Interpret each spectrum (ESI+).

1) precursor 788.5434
strong (>30%): 604.5355 603.5338 [C39H71O4+] 184.0738
medium (5-30%): 605.5404 602.5228 [C35H73NO4P+] 601.5162 [C39H69O4+] 350.2671 [C21H36NO3+] 341.3017 337.2751 267.2677 [C18H35O+] 265.2518 [C18H33O+] 263.2351 [C18H31O+]
weak (<5%): 606.5390 185.0742 124.9984 123.1194 111.1202 109.1026
Interpretation: Lipid: PS 36:2 (C42H78NO10P, [M+H]+). tR 13.4 min.

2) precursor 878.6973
strong (>30%): 603.5348 [C39H71O4+] 184.0728
medium (5-30%): 878.6958 605.5500 [C39H73O4+] 604.5374 601.5218 [C39H69O4+] 185.0771
weak (<5%): 876.6886 875.6588 619.5259 606.5515 603.6506 602.5195 341.3000 286.9902 277.2191 267.2713 263.2350
Interpretation: [M+H]+ of PC O-44:5, C52H96NO7P (rule-based lipid annotation). tR 13.3 min.

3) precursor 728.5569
strong (>30%): 339.2875 [C21H39O3+] 337.2791 184.0716
medium (5-30%): 589.5523 [C39H73O3+] 587.5323 571.2405 542.4898 [C36H64NO2+] 392.2937 383.2145 361.3090 [C24H41O2+] 340.2933 338.2755 337.3472 [C23H45O+] 307.2979 [C21H39O+] 306.2804 [C20H36NO+] 294.3122 250.9414 91.0546 [C7H7+]
Interpretation: Composition C41H79NO7P+; not identified further. Class: Glycerophospholipids. (p = 1.00). tR 13.4 min.

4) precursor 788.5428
strong (>30%): 604.5354 603.5339 [C39H71O4+] 184.0732
medium (5-30%): 605.5390 601.5167 [C39H69O4+] 185.0767
weak (<5%): 786.6071 785.5887 602.5210 341.3038 339.2841 337.2716 265.2476 184.1154 137.1333 124.9993 109.1000 95.0872
Interpretation: Lipid: PS 36:2 (C42H78NO10P, [M+H]+). tR 13.4 min.

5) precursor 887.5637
strong (>30%): 629.5432 628.5355 627.5321 [C41H71O4+] 341.3027 [C21H41O3+]
medium (5-30%): 631.5674 [C41H75O4+] 630.5504 606.5430 605.5473 [C39H73O4+] 395.3082 283.0226 269.2274 [C20H29+] 203.1774 184.0742 171.1148 119.0846 [C9H11+]
weak (<5%): 607.5558 604.5479 342.3042
Interpretation: C47H84O13P+; most likely C47H83O13P as [M+H]+. No structure assigned. (p = 0.94). tR 13.4 min.

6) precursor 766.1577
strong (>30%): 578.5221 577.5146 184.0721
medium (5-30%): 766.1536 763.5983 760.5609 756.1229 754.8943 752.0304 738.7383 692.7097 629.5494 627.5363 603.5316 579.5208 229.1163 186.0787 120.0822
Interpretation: Unknown. tR 13.4 min.

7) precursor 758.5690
strong (>30%): 758.5643 [C42H81NO8P+ precursor] 577.5193 [C37H69O4+] 184.0735
medium (5-30%): 741.1520 719.7070 632.6472 629.3230 615.5659 [C41H75O3+] 613.5497 586.7236 586.5190 [C38H68NO3+] 576.5083 [C33H71NO4P+] 575.5016 [C37H67O4+] 359.7281 339.2899 [C21H39O3+] 185.0784 184.1034 166.0831
Interpretation: phosphatidylcholine; PC 34:2; C42H80NO8P; [M+H]+. tR 13.5 min.

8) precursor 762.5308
strong (>30%): 760.5867 578.5248 [C33H73NO4P+] 577.5169 [C37H69O4+] 575.4944 184.0706
medium (5-30%): 759.5627 731.7007 698.3737 646.4305 630.6073 576.4985 244.1650 215.1386 187.1393 185.1629 185.0786 120.0891 86.0980
Interpretation: [M+H]+ of PS 34:1, C40H76NO10P (rule-based lipid annotation). tR 13.5 min.

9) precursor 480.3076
strong (>30%): 339.2882 [C21H39O3+]
medium (5-30%): 340.2857 [C20H38NO3+] 338.2689 [C20H36NO3+] 337.2729 [C21H37O3+] 308.2945 [C20H38NO+] 306.2840 190.1695 185.0875 151.1433 149.1336 136.0889 125.0955 [C8H13O+] 121.0991 109.1019 [C8H13+] 108.0889 97.1067 83.0873 81.0686
Interpretation: Level 3: LPE 18:1 | C23H46NO7P | [M+H]+. tR 13.3 min.

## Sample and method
Organism: Homo sapiens
Acquired on: maXis
Method: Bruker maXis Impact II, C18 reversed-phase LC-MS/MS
Extract: ethyl acetate and methanol
Clinical group: cystic fibrosis
Material: sputum
Study: Longitudinal CF Sputum Samples
